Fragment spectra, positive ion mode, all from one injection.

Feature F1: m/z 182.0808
83.049 0.22 "C5H7O+"
87.044 0.19 "C4H7O2+"
91.054 0.03
96.044 0.28 "C5H6NO+"
110.060 0.04
111.044 1.00 "C6H7O2+"
119.049 0.07 "C8H7O+"
122.060 0.04 "C7H8NO+"
123.044 0.12 "C7H7O2+"
131.018 0.03
136.075 0.43 "C8H10NO+"
147.044 0.06 "C9H7O2+"
154.035 0.05
164.070 0.35 "C9H10NO2+"
165.054 0.12 "C9H9O3+"
182.081 0.77 "C9H12NO3+ precursor"
Result: Ion formula C9H12NO3+; adduct and structure open. RT = 0.4 min

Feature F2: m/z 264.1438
86.096 0.20 "C5H12N+"
87.031 0.05
88.039 0.05 "C3H6NO2+"
98.096 0.05 "C6H12N+"
128.107 0.04 "C7H14NO+"
131.057 0.17
132.102 0.05 "C6H14NO2+"
164.107 0.03 "C10H14NO+"
169.097 0.06
182.117 0.22 "C10H16NO2+"
190.071 0.04 "C7H12NO5+"
200.128 1.00 "C10H18NO3+"
218.138 0.21 "C10H20NO4+"
219.149 0.04
228.123 0.54 "C11H18NO4+"
241.067 0.05
246.133 0.60 "C11H20NO5+"
264.144 0.27 "C11H22NO6+ precursor"
Result: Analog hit: a known compound | CC(C)CC(NC(C=O)C(O)C(O)C(O)CO)C(=O)O | [M+H]+ | delta -30.0106 | -CH2O. Formula C11H21NO6, [M+H]+. The scaffold is a hypothesis. RT = 0.4 min

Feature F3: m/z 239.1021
96.044 0.06 "C5H6NO+"
136.075 0.09 "C8H10NO+"
159.055 0.09 "C9H7N2O+"
161.070 0.04 "C9H9N2O+"
170.029 0.11
173.071 0.03 "C10H9N2O+"
175.086 0.07 "C10H11N2O+"
177.065 0.20 "C9H9N2O2+"
188.040 0.04
191.081 0.30 "C10H11N2O2+"
192.089 0.04
193.096 0.07 "C10H13N2O2+"
203.081 0.13 "C11H11N2O2+"
216.035 0.03
221.092 0.59 "C11H13N2O3+"
221.128 0.02
234.045 0.02
239.103 1.00 "C11H15N2O4+ precursor"
Result: Ion C11H15N2O4+, likely [M+H]+ of C11H14N2O4; structure open. RT = 0.4 min

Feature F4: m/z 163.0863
81.033 0.02 "C5H5O+"
84.081 0.02
85.028 0.02
99.044 0.02
117.054 0.02
132.080 0.02
135.044 0.03
135.091 0.03 "C8H11N2+"
145.029 0.02
145.076 0.40 "C9H9N2+"
163.086 1.00 "C9H11N2O+ precursor"
Result: Ion formula C9H11N2O+; adduct and structure open. May be an in-source fragment. RT = 0.5 min

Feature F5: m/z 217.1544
83.049 0.11 "C5H7O+"
86.096 0.11 "C5H12N+"
95.049 0.10 "C6H7O+"
96.044 0.13 "C5H6NO+"
100.112 0.41 "C6H14N+"
108.044 0.19 "C6H6NO+"
110.060 0.30 "C6H8NO+"
111.044 0.22 "C6H7O2+"
114.128 0.54 "C7H16N+"
118.086 1.00 "C5H12NO2+"
122.060 0.14 "C7H8NO+"
126.055 0.19
171.122 0.14
171.149 0.50 "C9H19N2O+"
172.086 0.10
172.133 0.23 "C9H18NO2+"
199.085 0.23
217.155 0.86 "C10H21N2O3+ precursor"
Result: Ion C10H21N2O3+, likely [M+H]+ of C10H20N2O3; structure open. Class: Carboxylic acids and derivatives. RT = 0.5 min

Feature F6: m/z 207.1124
83.049 0.24 "C5H7O+"
97.076 1.00 "C5H9N2+"
108.055 0.04
111.044 0.87 "C6H7O2+"
161.069 0.03
189.065 0.08
189.072 0.07
189.101 0.12 "C11H13N2O+"
207.112 0.73 "C11H15N2O2+ precursor"
Result: Ion formula C11H15N2O2+; adduct and structure open. RT = 0.5 min

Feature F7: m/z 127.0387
81.034 0.37 "C5H5O+"
109.028 1.00 "C6H5O2+"
127.039 0.16 "C6H7O3+ precursor"
Result: Ion formula C6H7O3+; adduct and structure open. RT = 0.7 min

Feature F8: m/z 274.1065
110.071 0.01
142.086 0.01 "C7H12NO2+"
167.034 0.01 "C8H7O4+"
182.117 0.01
200.070 0.01 "C12H10NO2+"
210.075 0.01
214.086 0.01 "C13H12NO2+"
215.094 0.04 "C13H13NO2+•"
216.065 0.01 "C12H10NO3+"
228.102 0.01 "C14H14NO2+"
228.123 0.01
256.097 0.02 "C15H14NO3+"
259.083 0.12 "C14H13NO4+•"
274.107 1.00 "C15H16NO4+ precursor"
Result: Ion C15H16NO4+, likely [M+H]+ of C15H15NO4; structure open. RT = 0.7 min

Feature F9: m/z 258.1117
131.073 0.02
144.081 0.01 "C10H10N+"
157.088 0.03 "C11H11N+•"
158.096 0.02 "C11H12N+"
169.088 0.07 "C12H11N+•"
170.096 0.21 "C12H12N+"
176.070 0.01 "C10H10NO2+"
184.075 0.04 "C12H10NO+"
186.091 0.05 "C12H12NO+"
198.091 0.09 "C13H12NO+"
199.099 0.01
200.107 0.08 "C13H14NO+"
212.107 0.02 "C14H14NO+"
216.066 0.01 "C12H10NO3+"
216.102 0.19 "C13H14NO2+"
229.109 0.03 "C14H15NO2+•"
230.117 0.08 "C14H16NO2+"
258.112 1.00 "C15H16NO3+ precursor"
Result: Ion formula C15H16NO3+; adduct and structure open. RT = 0.7 min

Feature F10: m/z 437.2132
83.060 0.03
95.060 0.03
110.071 0.92 "C5H8N3+"
141.102 0.10 "C7H13N2O+"
156.077 1.00 "C6H10N3O2+"
209.103 0.04
211.107 0.29 "C10H15N2O3+"
227.113 0.07 "C9H15N4O3+"
437.214 0.37 "C19H29N6O6+ precursor"
Result: Ion formula C19H29N6O6+; adduct and structure open. Class: Polypeptides. RT = 0.7 min

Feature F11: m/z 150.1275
80.049 0.71 "C5H6N+"
122.060 0.03
150.127 1.00 "C10H16N+ precursor"
Result: Ion formula C10H16N+; adduct and structure open. Class: Pyridines and derivatives. RT = 0.8 min.
Possible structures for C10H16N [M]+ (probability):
1-pentylpyridin-1-ium, CCCCC[n+]1ccccc1 16%
1-(3-methylbutyl)pyridin-1-ium, CC(C)CC[n+]1ccccc1 10%
none of these 74%

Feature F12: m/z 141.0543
81.033 0.24 "C5H5O+"
95.049 0.12 "C6H7O+"
123.044 1.00 "C7H7O2+"
141.054 0.10 "C7H9O3+ precursor"
Result: Ion C7H9O3+, likely [M+H]+ of C7H8O3; structure open. RT = 0.8 min.
Possible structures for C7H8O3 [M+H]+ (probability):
2-(2-oxopropyl)-2H-furan-5-one, CC(=O)CC1C=CC(=O)O1 7%
4-(2-oxopropyl)-2H-furan-5-one, CC(=O)CC1=CCOC1=O 5%
1-acetyl-3-oxabicyclo[3.1.0]hexan-2-one, CC(=O)C12CC1COC2=O 4%
5-acetyl-5-methylfuran-2-one, CC(=O)C1(C)C=CC(=O)O1 3%
4-acetyl-2,3-dihydropyran-6-one, CC(=O)C1=CC(=O)OCC1 3%
none of these 78%

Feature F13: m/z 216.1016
81.034 0.02 "C5H5O+"
93.070 0.01 "C7H9+"
96.044 0.05 "C5H6NO+"
121.065 0.19 "C8H9O+"
170.081 0.01
198.075 0.01
198.112 0.01
201.078 0.12 "C12H11NO2+•"
216.101 1.00 "C13H14NO2+ precursor"
Result: Ion formula C13H14NO2+; adduct and structure open. RT = 0.9 min

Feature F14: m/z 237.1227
81.033 0.05 "C5H5O+"
84.044 0.06 "C4H6NO+"
111.044 0.13 "C6H7O2+"
114.055 0.17 "C5H8NO2+"
120.081 1.00 "C8H10N+"
125.023 0.06 "C6H5O3+"
139.039 0.05 "C7H7O3+"
142.050 0.31 "C6H8NO3+"
149.060 0.06 "C9H9O2+"
166.086 0.88 "C9H12NO2+"
177.054 0.09 "C10H9O3+"
191.069 0.04 "C11H11O3+"
191.082 0.04 "C10H11N2O2+"
191.118 0.12 "C11H15N2O+"
201.073 0.05
219.083 0.07
219.113 0.29 "C12H15N2O2+"
237.123 0.96 "C12H17N2O3+ precursor"
Result: Ion C12H17N2O3+, likely [M+H]+ of C12H16N2O3; structure open. Class: Carboxylic acids and derivatives. RT = 0.9 min.
Possible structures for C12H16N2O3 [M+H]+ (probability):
Ala-phe, CC(N)C(=O)NC(Cc1ccccc1)C(=O)O 27%
none of these 73%

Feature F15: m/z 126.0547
80.049 0.43 "C5H6N+"
81.033 0.03 "C5H5O+"
83.049 0.05 "C5H7O+"
84.960 0.05
98.060 0.03 "C5H8NO+"
102.970 0.02
108.044 0.28 "C6H6NO+"
109.028 0.47 "C6H5O2+"
126.055 1.00 "C6H8NO2+ precursor"
Result: Ion C6H8NO2+, likely [M+H]+ of C6H7NO2; structure open. RT = 1.0 min.
Possible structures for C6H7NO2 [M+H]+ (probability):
4-aminobenzene-1,3-diol, Nc1ccc(O)cc1O 8%
4-Aminocatechol, Nc1ccc(O)c(O)c1 8%
3-aminobenzene-1,2-diol, Nc1cccc(O)c1O 7%
2-aminobenzene-1,3-diol, Nc1c(O)cccc1O 5%
aminohydroquinone, Nc1cc(O)ccc1O 4%
none of these 68%

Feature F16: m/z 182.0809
86.060 0.06 "C4H8NO+"
97.028 0.05 "C5H5O2+"
98.060 0.02 "C5H8NO+"
111.044 0.02 "C6H7O2+"
112.075 0.02 "C6H10NO+"
122.079 0.03
134.079 0.02
136.075 0.13 "C8H10NO+"
136.095 0.05
140.070 0.06 "C7H10NO2+"
146.079 0.02
154.086 0.08 "C8H12NO2+"
154.105 0.06
164.042 0.03
164.071 0.33 "C9H10NO2+"
164.090 0.06
164.107 0.03
182.081 1.00 "C9H12NO3+ precursor"
Result: Ion formula C9H12NO3+; adduct and structure open. RT = 1.0 min

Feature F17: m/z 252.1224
90.091 0.35 "C4H12NO+"
135.044 0.05 "C8H7O2+"
145.028 0.07
163.039 1.00 "C9H7O3+"
188.070 0.03
206.081 0.20 "C11H12NO3+"
206.116 0.04 "C12H16NO2+"
207.065 0.32 "C11H11O4+"
216.065 0.12
234.075 0.06
234.112 0.09 "C13H16NO3+"
252.122 0.39 "C13H18NO4+ precursor"
Result: Ion C13H18NO4+, likely [M+H]+ of C13H17NO4; structure open. Class: Cinnamic acids and derivatives. RT = 1.0 min

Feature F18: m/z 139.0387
93.033 0.05 "C6H5O+"
97.065 0.04
111.044 1.00 "C6H7O2+"
111.091 0.11
121.076 0.20
124.063 0.05
139.039 0.17 "C7H7O3+ precursor"
Result: Ion C7H7O3+, likely [M+H]+ of C7H6O3; structure open. RT = 1.1 min.
Possible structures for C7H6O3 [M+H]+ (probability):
2,3-Dihydroxybenzaldehyde, O=Cc1cccc(O)c1O 21%
Salicylic acid, O=C(O)c1ccccc1O 9%
2,5-Dihydroxybenzaldehyde, O=Cc1cc(O)ccc1O 5%
none of these 65%

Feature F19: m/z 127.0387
79.054 0.03
81.034 0.18 "C5H5O+"
81.070 0.10
83.049 0.02
109.028 0.51 "C6H5O2+"
109.065 0.06
111.044 0.02
125.060 0.03
127.039 1.00 "C6H7O3+ precursor"
Result: Ion formula C6H7O3+; adduct and structure open. RT = 1.1 min

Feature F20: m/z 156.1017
84.044 0.01 "C4H6NO+"
86.060 0.42 "C4H8NO+"
86.096 0.01
95.085 0.02 "C7H11+"
98.060 0.02
100.075 0.03
110.096 0.13 "C7H12N+"
138.091 0.22 "C8H12NO+"
156.102 1.00 "C8H14NO2+ precursor"
Result: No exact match. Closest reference: 5-aminolevulinic acid, NCC(=O)CCC(=O)O ([M+H-H2O]+ 114.0550), shifted by +42.0470 (+C3H6). That gives C8H14NO2+. Treat the relationship as a lead only. RT = 1.1 min

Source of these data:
Instrument: Q Exactive
Study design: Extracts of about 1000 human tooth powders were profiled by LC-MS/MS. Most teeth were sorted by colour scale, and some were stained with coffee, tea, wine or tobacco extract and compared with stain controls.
Extract: methanol-water (1:1)
Material: coffee stain extract
Run type: standard
Method: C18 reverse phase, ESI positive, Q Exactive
Project: phase2 1000 teeth
Accession: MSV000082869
